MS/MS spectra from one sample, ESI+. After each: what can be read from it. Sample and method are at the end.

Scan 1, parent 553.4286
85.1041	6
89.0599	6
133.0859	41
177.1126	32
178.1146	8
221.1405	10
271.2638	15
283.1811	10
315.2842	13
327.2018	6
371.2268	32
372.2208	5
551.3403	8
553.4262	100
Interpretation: Ion C29H61O9+, likely [M+H]+ of C29H60O9; structure open. Class: Organooxygen compounds. Eluted at 6.6 min.
Annotated peaks: 89.0599: C4H9O2+ | 133.0859: C6H13O3+ | 177.1126: C8H17O4+ | 221.1405: C10H21O5+ | 271.2638: C17H35O2+ | 327.2018: C14H31O8+ | 371.2268: C16H35O9+ loss of C13H26 | 553.4262: C29H61O9+ (precursor)
Structure candidates for C29H60O9 [M+H]+, most likely first: 36% CCCCCCCCCCCCCOCCOCCOCCOCCOCCOCCOCCOCCO | 5% CC(C)CCCCCCCCCCOCCOCCOCCOCCOCCOCCOCCOCCO | 59% something else

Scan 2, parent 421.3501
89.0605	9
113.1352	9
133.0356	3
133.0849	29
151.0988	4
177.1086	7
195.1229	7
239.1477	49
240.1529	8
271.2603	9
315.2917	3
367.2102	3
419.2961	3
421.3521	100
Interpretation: Ion C23H49O6+, likely [M+H]+ of C23H48O6; structure open. Class: Organooxygen compounds. Eluted at 6.6 min.
Annotated peaks: 195.1229: C8H19O5+ | 239.1477: C10H23O6+ loss of C13H26 | 271.2603: C17H35O2+ loss of C6H14O4 | 315.2917: C19H39O3+ loss of C4H10O3 | 421.3521: C23H49O6+ (precursor)
Structure candidates for C23H48O6 [M+H]+, most likely first: 38% 2-[2-[2-[2-(2-tridecoxyethoxy)ethoxy]ethoxy]ethoxy]ethanol, CCCCCCCCCCCCCOCCOCCOCCOCCOCCO | 5% CCCCCCCC(CCCCC)OCCOCCOCCOCCOCCO | 4% CCCCCCCOCCOCCOCCOCCOCCOCCCCCC | 3% CCCCCCCCC(CCCC)OCCOCCOCCOCCOCCO | 50% something else

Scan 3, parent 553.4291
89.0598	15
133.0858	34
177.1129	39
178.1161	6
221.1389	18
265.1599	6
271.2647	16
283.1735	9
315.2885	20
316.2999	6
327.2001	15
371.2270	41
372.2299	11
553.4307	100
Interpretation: Ion C29H61O9+, likely [M+H]+ of C29H60O9; structure open. Class: Organooxygen compounds. Eluted at 6.7 min.
Annotated peaks: 89.0598: C4H9O2+ | 133.0858: C6H13O3+ | 177.1129: C8H17O4+ | 221.1389: C10H21O5+ | 271.2647: C17H35O2+ | 283.1735: C12H27O7+ | 315.2885: C19H39O3+ | 327.2001: C14H31O8+ | 371.2270: C16H35O9+ loss of C13H26 | 553.4307: C29H61O9+ (precursor)

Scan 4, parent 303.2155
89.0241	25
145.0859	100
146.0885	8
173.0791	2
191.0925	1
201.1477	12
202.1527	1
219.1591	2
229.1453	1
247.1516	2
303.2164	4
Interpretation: Ion C16H31O5+, likely [M+H]+ of C16H30O5; structure open. Class: Fatty Acyls. Eluted at 6.7 min.
Annotated peaks: 89.0241: C3H5O3+ | 145.0859: C7H13O3+ loss of C9H18O2 | 201.1477: C11H21O3+ loss of C5H10O2 | 303.2164: C16H31O5+ (precursor)
Structure candidates for C16H30O5 [M+H]+, most likely first: 50% dibutyl 2-butoxybutanedioate, CCCCOC(=O)CC(OCCCC)C(=O)OCCCC | 15% bis(2-methylpropyl) 2-(2-methylpropoxy)butanedioate, CC(C)COC(=O)CC(OCC(C)C)C(=O)OCC(C)C | 35% something else

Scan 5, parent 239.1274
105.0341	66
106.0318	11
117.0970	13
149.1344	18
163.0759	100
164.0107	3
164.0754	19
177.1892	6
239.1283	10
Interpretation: Ion C13H19O4+, likely [M+H]+ of C13H18O4; structure open. Class: Benzene and substituted derivatives. Eluted at 7.2 min.
Annotated peaks: 105.0341: C7H5O+ loss of C6H14O3 | 149.1344: C11H17+ loss of C2H2O4 | 163.0759: C10H11O2+ loss of C3H8O2 | 239.1283: C13H19O4+ (precursor)
Structure candidates for C13H18O4 [M+H]+, most likely first: 30% 1-(2-hydroxypropoxy)propan-2-yl benzoate, CC(O)COCC(C)OC(=O)c1ccccc1 | 12% 3-(3-hydroxypropoxy)propyl benzoate, O=C(OCCCOCCCO)c1ccccc1 | 6% 2-(2-hydroxypropoxy)propyl benzoate, CC(O)COC(C)COC(=O)c1ccccc1 | 6% 1-(1-hydroxypropan-2-yloxy)propan-2-yl benzoate, CC(CO)OCC(C)OC(=O)c1ccccc1 | 3% 2-(1-hydroxypropan-2-yloxy)propyl benzoate, CC(CO)OC(C)COC(=O)c1ccccc1 | 43% something else

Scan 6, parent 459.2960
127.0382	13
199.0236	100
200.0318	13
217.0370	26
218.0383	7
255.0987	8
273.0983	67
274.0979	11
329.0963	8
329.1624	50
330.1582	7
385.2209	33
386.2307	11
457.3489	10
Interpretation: Ion C24H43O8+, likely [M+H]+ of C24H42O8; structure open. Class: Carboxylic acids and derivatives. Eluted at 7.4 min.
Annotated peaks: 127.0382: C6H7O3+ | 199.0236: C8H7O6+ | 273.0983: C12H17O7+ loss of C12H26O | 329.1624: C16H25O7+ loss of C8H18O | 385.2209: C20H33O7+ loss of C4H10O
Structure candidates for C24H42O8 [M+H]+, most likely first: 40% tetrabutyl butane-1,2,3,4-tetracarboxylate, CCCCOC(=O)CC(C(=O)OCCCC)C(CC(=O)OCCCC)C(=O)OCCCC | 10% tetrakis(2-methylpropyl) butane-1,2,3,4-tetracarboxylate, CC(C)COC(=O)CC(C(=O)OCC(C)C)C(CC(=O)OCC(C)C)C(=O)OCC(C)C | 4% tetrabutan-2-yl butane-1,2,3,4-tetracarboxylate, CCC(C)OC(=O)CC(C(=O)OC(C)CC)C(CC(=O)OC(C)CC)C(=O)OC(C)CC | 4% tetrabutyl butane-1,2,2,4-tetracarboxylate, CCCCOC(=O)CCC(CC(=O)OCCCC)(C(=O)OCCCC)C(=O)OCCCC | 42% something else

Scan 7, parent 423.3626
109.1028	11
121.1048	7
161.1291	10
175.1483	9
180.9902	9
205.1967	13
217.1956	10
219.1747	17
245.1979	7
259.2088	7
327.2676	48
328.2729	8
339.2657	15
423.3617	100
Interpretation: The ion is C30H47O+. Eluted at 8.4 min.
Annotated peaks: 109.1028: C8H13+ | 175.1483: C13H19+ | 205.1967: C15H25+ | 217.1956: C16H25+ | 219.1747: C15H23O+ | 327.2676: C23H35O+ loss of C7H12 | 339.2657: C24H35O+ loss of C6H12 | 423.3617: C30H47O+ (precursor)

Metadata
Organism or sample type: Homo sapiens
MS platform: maXis
Method: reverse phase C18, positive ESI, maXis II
Clinical group: deceased
Material: skin swab
Treatment: decomposition of donor body outdoors
Extract: 80% methanol
Dataset: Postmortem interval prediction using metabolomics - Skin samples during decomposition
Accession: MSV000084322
